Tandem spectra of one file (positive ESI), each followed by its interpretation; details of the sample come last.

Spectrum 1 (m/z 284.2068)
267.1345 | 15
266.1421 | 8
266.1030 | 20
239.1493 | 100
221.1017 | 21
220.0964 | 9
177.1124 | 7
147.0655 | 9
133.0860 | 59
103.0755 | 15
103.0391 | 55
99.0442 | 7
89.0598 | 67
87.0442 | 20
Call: Ion C12H30NO6+, likely [M+NH4]+ of C12H26O6; structure open. (p = 0.90). Eluted at 139 s.
Peak formulas, by exact mass: m/z 87.0442 C4H7O2+; m/z 89.0598 C4H9O2+; m/z 99.0442 C5H7O2+; m/z 103.0391 C4H7O3+; m/z 103.0755 C5H11O2+; m/z 133.0860 C6H13O3+; m/z 147.0655 C6H11O4+; m/z 239.1493 C10H23O6+ loss of C2H7N

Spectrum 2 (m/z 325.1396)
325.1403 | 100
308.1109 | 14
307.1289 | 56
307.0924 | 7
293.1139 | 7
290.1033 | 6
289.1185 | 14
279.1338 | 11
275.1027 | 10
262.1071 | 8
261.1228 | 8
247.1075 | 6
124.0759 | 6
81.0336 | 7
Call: Composition C15H21N2O6+; not identified further. (p = 0.99). Eluted at 139 s.
Peak formulas, by exact mass: m/z 81.0336 C5H5O+; m/z 124.0759 C7H10NO+; m/z 247.1075 C13H15N2O3+ loss of C2H6O3; m/z 261.1228 C14H17N2O3+ loss of CH2O2 + H2O; m/z 262.1071 C14H16NO4+ loss of CH5NO2; m/z 275.1027 C14H15N2O4+ loss of CH6O2; m/z 279.1338 C14H19N2O4+ loss of CH2O2; m/z 289.1185 C15H17N2O4+ loss of 2 H2O; m/z 290.1033 C15H16NO5+ loss of H2O + NH3; m/z 293.1139 C14H17N2O5+ loss of CH4O; m/z 307.1289 C15H19N2O5+ loss of H2O; m/z 325.1403 C15H21N2O6+ (precursor)

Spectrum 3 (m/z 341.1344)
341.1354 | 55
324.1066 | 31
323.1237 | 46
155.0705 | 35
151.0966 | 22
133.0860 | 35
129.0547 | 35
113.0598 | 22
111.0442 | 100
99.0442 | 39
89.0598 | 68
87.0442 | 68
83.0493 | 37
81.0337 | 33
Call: Composition C15H21N2O7+; not identified further. (p = 0.98). Eluted at 138 s.
Peak formulas, by exact mass: m/z 81.0337 C5H5O+; m/z 83.0493 C5H7O+; m/z 87.0442 C4H7O2+; m/z 89.0598 C4H9O2+; m/z 99.0442 C5H7O2+; m/z 111.0442 C6H7O2+; m/z 113.0598 C6H9O2+; m/z 129.0547 C6H9O3+; m/z 133.0860 C6H13O3+; m/z 151.0966 C6H15O4+; m/z 155.0705 C8H11O3+; m/z 323.1237 C15H19N2O6+ loss of H2O; m/z 341.1354 C15H21N2O7+ (precursor)

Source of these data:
Source given for the study: environmental samples
Acquired on: Q Exactive
Study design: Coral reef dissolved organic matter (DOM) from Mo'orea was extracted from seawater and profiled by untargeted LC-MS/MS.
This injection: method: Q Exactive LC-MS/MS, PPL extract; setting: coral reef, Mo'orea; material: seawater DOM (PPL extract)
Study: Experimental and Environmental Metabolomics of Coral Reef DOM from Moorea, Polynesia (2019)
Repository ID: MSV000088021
